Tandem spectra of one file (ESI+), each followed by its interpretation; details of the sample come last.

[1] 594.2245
61.0291, int 392
69.0342, int 317
73.0287, int 200
85.0290, int 5087 "C4H5O2+"
90.0555, int 4055
91.0395, int 2016 "C3H7O3+"
97.0289, int 2042 "C5H5O2+"
103.0396, int 212
127.0392, int 5375 "C6H7O3+"
145.0496, int 7880 "C6H9O4+"
163.0601, int 9999 "C6H11O5+"
325.1147, int 1146
358.6865, int 214
The ion is C21H40NO18+. Likely class: Organooxygen compounds. Retention 1.8 min.

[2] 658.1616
97.0287, int 684 "C5H5O2+"
113.0579, int 321
116.0711, int 1670
148.0967, int 2319
164.0918, int 9999 "C6H14NO4+"
225.0854, int 346
296.9818, int 365
303.7468, int 329
658.1611, int 9359 "C27H32NO18+ precursor"
Precursor ion composition C27H32NO18+; no structure assigned. Retention 2.0 min.

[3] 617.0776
127.0391, int 487 "C6H7O3+"
153.0182, int 9999 "C7H5O4+"
277.0341, int 2988 "C13H9O7+"
303.0134, int 1573
The ion is C27H21O17+. Likely class: Tannins. Retention 2.0 min.

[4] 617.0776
127.0391, int 417 "C6H7O3+"
153.0183, int 9999 "C7H5O4+"
277.0343, int 3071 "C13H9O7+"
303.0141, int 1572
The ion is C27H21O17+. Likely class: Tannins. Retention 2.0 min.

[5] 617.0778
127.0393, int 478 "C6H7O3+"
153.0183, int 9999 "C7H5O4+"
277.0342, int 3318 "C13H9O7+"
303.0132, int 1709
The ion is C27H21O17+. Retention 2.0 min.

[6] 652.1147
96.9429, int 208
153.0182, int 2151 "C7H5O4+"
221.2061, int 234
277.0341, int 9999 "C13H9O7+"
277.0644, int 513
303.0140, int 1005
321.0244, int 355
337.2905, int 302
337.3262, int 546
467.4351, int 286
567.3495, int 264
C27H26NO18+; most likely C27H22O18 as [M+NH4]+. No structure assigned. Likely class: Tannins. Retention 2.0 min.
Ranked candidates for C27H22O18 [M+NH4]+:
  Strictinin, O=C(OC1OC2COC(=O)c3cc(O)c(O)c(O)c3-c3c(cc(O)c(O)c3O)C(=O)OC2C(O)C1O)c1cc(O)c(O)c(O)c1, p=0.10
  sanguiin h4, O=C(OC1OC(CO)C(O)C2OC(=O)c3cc(O)c(O)c(O)c3-c3c(cc(O)c(O)c3O)C(=O)OC12)c1cc(O)c(O)c(O)c1, p=0.05
  O=C(OC1C(O)OC2COC(=O)c3cc(O)c(O)c(O)c3-c3c(cc(O)c(O)c3O)C(=O)OC2C1O)c1cc(O)c(O)c(O)c1, p=0.04
  Hippomannin A, O=CC(OC(=O)c1cc(O)c(O)c(O)c1)C(O)C1OC(=O)c2cc(O)c(O)c(O)c2-c2c(cc(O)c(O)c2O)C(=O)OCC1O, p=0.04
  something else, p=0.77

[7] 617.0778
127.0391, int 534 "C6H7O3+"
145.0494, int 264
153.0182, int 9999 "C7H5O4+"
277.0338, int 3298 "C13H9O7+"
303.0129, int 1379
The ion is C27H21O17+. Retention 2.0 min.

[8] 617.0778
127.0389, int 396
153.0183, int 9999 "C7H5O4+"
277.0342, int 3200 "C13H9O7+"
303.0136, int 1739
544.6775, int 204
The ion is C27H21O17+. Likely class: Tannins. Retention 2.0 min.

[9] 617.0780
127.0392, int 387
153.0183, int 9999 "C7H5O4+"
251.2064, int 204
277.0341, int 3454 "C13H9O7+"
303.0134, int 1626
515.6263, int 229
546.8229, int 206
597.5957, int 232
The ion is C27H21O17+. Likely class: Tannins. Retention 2.0 min.

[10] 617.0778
127.0391, int 412 "C6H7O3+"
153.0183, int 9999 "C7H5O4+"
277.0341, int 3886 "C13H9O7+"
303.0136, int 1694
337.2903, int 298
337.3244, int 456
337.3623, int 221
358.2686, int 210
The ion is C27H21O17+. Likely class: Tannins. Retention 2.1 min.

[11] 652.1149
97.0297, int 250
153.0190, int 1781 "C7H5O4+"
155.8240, int 292
277.0342, int 9999 "C13H9O7+"
303.0144, int 1134
319.3771, int 311
321.0262, int 334
337.3097, int 555
337.3452, int 506
528.7522, int 356
C27H26NO18+; most likely C27H22O18 as [M+NH4]+. No structure assigned. Likely class: Tannins. Retention 2.1 min.
Ranked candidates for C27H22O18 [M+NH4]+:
  Strictinin, O=C(OC1OC2COC(=O)c3cc(O)c(O)c(O)c3-c3c(cc(O)c(O)c3O)C(=O)OC2C(O)C1O)c1cc(O)c(O)c(O)c1, p=0.10
  sanguiin h4, O=C(OC1OC(CO)C(O)C2OC(=O)c3cc(O)c(O)c(O)c3-c3c(cc(O)c(O)c3O)C(=O)OC12)c1cc(O)c(O)c(O)c1, p=0.05
  O=C(OC1C(O)OC2COC(=O)c3cc(O)c(O)c(O)c3-c3c(cc(O)c(O)c3O)C(=O)OC2C1O)c1cc(O)c(O)c(O)c1, p=0.04
  Hippomannin A, O=CC(OC(=O)c1cc(O)c(O)c(O)c1)C(O)C1OC(=O)c2cc(O)c(O)c(O)c2-c2c(cc(O)c(O)c2O)C(=O)OCC1O, p=0.04
  something else, p=0.77

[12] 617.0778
153.0182, int 9999 "C7H5O4+"
275.0191, int 253
277.0343, int 3896 "C13H9O7+"
303.0139, int 1886
337.3156, int 335
337.3524, int 491
377.3572, int 214
546.8164, int 228
The ion is C27H21O17+. Retention 2.1 min.

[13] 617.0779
127.0394, int 615 "C6H7O3+"
153.0182, int 9999 "C7H5O4+"
277.0340, int 3813 "C13H9O7+"
303.0150, int 1671
348.4236, int 213
The ion is C27H21O17+. Likely class: Tannins. Retention 2.1 min.

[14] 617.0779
127.0394, int 369
142.1730, int 210
153.0183, int 9999 "C7H5O4+"
277.0341, int 3337 "C13H9O7+"
299.7616, int 219
303.0139, int 1688
334.7007, int 219
337.2847, int 399
337.3238, int 564
337.3871, int 205
370.0194, int 216
443.4779, int 208
523.6264, int 218
The ion is C27H21O17+. Likely class: Tannins. Retention 2.1 min.

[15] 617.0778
75.0171, int 229
127.0390, int 409 "C6H7O3+"
153.0182, int 9999 "C7H5O4+"
277.0344, int 4069 "C13H9O7+"
303.0129, int 1677
337.2829, int 553
337.3223, int 587
337.3997, int 232
498.8846, int 256
579.0001, int 301
The ion is C27H21O17+. Likely class: Tannins. Retention 2.1 min.

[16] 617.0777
98.0431, int 290
153.0182, int 9999 "C7H5O4+"
193.7804, int 327
277.0344, int 3881 "C13H9O7+"
283.8268, int 330
303.0146, int 2154
305.2948, int 366
337.2794, int 419
337.3150, int 558
486.5252, int 365
575.0961, int 346
The ion is C27H21O17+. Likely class: Tannins. Retention 2.1 min.

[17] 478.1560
86.0970, int 4191
116.0709, int 267
130.0866, int 286
132.1019, int 9999
148.0966, int 1440
153.0182, int 1217 "C7H5O4+"
164.0917, int 6396 "C6H14NO4+"
185.0448, int 480 "C8H9O5+"
478.1549, int 4812 "C19H28NO13+ precursor"
The ion is best explained as C19H28NO13+. Retention 2.2 min.

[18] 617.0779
52.9961, int 206
66.9850, int 218
127.0389, int 547 "C6H7O3+"
153.0182, int 9999 "C7H5O4+"
217.2119, int 281
233.0432, int 296
277.0338, int 4082 "C13H9O7+"
303.0125, int 1682
337.3282, int 438
337.3707, int 383
The ion is C27H21O17+. Likely class: Tannins. Retention 2.3 min.

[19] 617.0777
54.9193, int 231
127.0388, int 339
129.8952, int 313
153.0182, int 9999 "C7H5O4+"
253.1395, int 265
277.0345, int 4665 "C13H9O7+"
288.1270, int 293
300.0498, int 269
303.0139, int 1788
337.3197, int 588
337.3542, int 273
381.1327, int 306
610.6642, int 332
The ion is C27H21O17+. Likely class: Tannins. Retention 2.3 min.

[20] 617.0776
57.9992, int 274
78.9357, int 215
127.0391, int 643 "C6H7O3+"
153.0183, int 9999 "C7H5O4+"
155.8556, int 238
277.0345, int 3659 "C13H9O7+"
303.0134, int 2199
313.7065, int 259
337.3033, int 533
337.3374, int 593
The ion is C27H21O17+. Likely class: Tannins. Retention 2.3 min.

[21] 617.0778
112.0423, int 244
153.0183, int 9999 "C7H5O4+"
196.8211, int 268
233.0462, int 409
255.0297, int 251
277.0343, int 4238 "C13H9O7+"
303.0134, int 2031
329.9025, int 239
337.2870, int 578
337.3249, int 630
337.3842, int 244
357.2525, int 309
401.3867, int 261
405.4750, int 283
490.1444, int 282
541.8363, int 288
The ion is C27H21O17+. Retention 2.3 min.

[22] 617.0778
59.0564, int 217
127.0390, int 612 "C6H7O3+"
153.0182, int 9999 "C7H5O4+"
277.0343, int 4611 "C13H9O7+"
302.6993, int 224
303.0139, int 1581
337.2962, int 286
337.3336, int 583
386.6911, int 240
The ion is C27H21O17+. Retention 2.3 min.

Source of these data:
Species: Sarcococca ruscifolia
Mass spectrometer: Orbitrap Fusion
Material: leaf
Setting: botanical garden, adult live plants
Title: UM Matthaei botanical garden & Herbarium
Keywords: Plant peptides
